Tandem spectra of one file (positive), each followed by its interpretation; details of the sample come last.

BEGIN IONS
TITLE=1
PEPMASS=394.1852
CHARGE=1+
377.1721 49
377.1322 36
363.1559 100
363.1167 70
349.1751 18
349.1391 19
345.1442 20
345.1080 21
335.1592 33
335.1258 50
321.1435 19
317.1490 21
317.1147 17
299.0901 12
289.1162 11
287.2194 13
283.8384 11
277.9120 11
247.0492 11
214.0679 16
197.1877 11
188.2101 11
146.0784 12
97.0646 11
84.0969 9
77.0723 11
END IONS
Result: No annotation. tR 3.8 min.

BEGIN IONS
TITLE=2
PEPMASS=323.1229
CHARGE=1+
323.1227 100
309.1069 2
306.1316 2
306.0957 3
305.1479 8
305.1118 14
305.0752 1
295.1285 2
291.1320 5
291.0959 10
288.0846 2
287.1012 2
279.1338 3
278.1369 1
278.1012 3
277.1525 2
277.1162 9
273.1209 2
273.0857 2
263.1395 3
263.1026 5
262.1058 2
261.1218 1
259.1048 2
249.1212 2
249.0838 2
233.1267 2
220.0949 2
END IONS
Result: Tentative composition C15H19N2O6+. Estimated probability 0.53. tR 1.9 min.
Peak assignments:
- 233.1267 C13H17N2O2+
- 259.1048 C11H17NO6+•
- 261.1218 C14H17N2O3+
- 262.1058 C14H16NO4+
- 263.1026 C13H15N2O4+
- 273.0857 C14H13N2O4+
- 277.1162 C14H17N2O4+
- 278.1012 C14H16NO5+
- 279.1338 C14H19N2O4+
- 287.1012 C15H15N2O4+
- 288.0846 C15H14NO5+
- 291.0959 C14H15N2O5+
- 295.1285 C14H19N2O5+
- 305.1118 C15H17N2O5+
- 306.0957 C15H16NO6+
- 309.1069 C14H17N2O6+
- 323.1227 C15H19N2O6+ precursor

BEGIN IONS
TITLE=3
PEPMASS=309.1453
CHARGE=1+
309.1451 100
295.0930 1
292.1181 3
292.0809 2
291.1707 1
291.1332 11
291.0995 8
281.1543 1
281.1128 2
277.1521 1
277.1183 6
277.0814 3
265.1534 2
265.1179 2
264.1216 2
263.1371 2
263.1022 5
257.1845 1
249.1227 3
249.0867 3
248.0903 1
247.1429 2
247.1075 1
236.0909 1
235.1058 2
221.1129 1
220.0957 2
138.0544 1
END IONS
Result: Ion formula C15H21N2O5+; adduct and structure open. Estimated probability 0.99. tR 0.9 min.
Peak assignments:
- 138.0544 C7H8NO2+
- 220.0957 C12H14NO3+
- 221.1129 C8H17N2O5+
- 236.0909 C12H14NO4+
- 247.1075 C13H15N2O3+
- 247.1429 C14H19N2O2+
- 248.0903 C13H14NO4+
- 249.0867 C12H13N2O4+
- 249.1227 C13H17N2O3+
- 263.1022 C13H15N2O4+
- 263.1371 C14H19N2O3+
- 264.1216 C14H18NO4+
- 265.1179 C13H17N2O4+
- 265.1534 C14H21N2O3+
- 277.1183 C14H17N2O4+
- 281.1128 C13H17N2O5+
- 291.1332 C15H19N2O4+
- 309.1451 C15H21N2O5+ precursor

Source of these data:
Source given for the study: environmental samples
Mass spectrometer: Q Exactive
Setting: Station M, Pacific, deep water (>500 m)
Material: deep seawater dissolved organic matter
Project: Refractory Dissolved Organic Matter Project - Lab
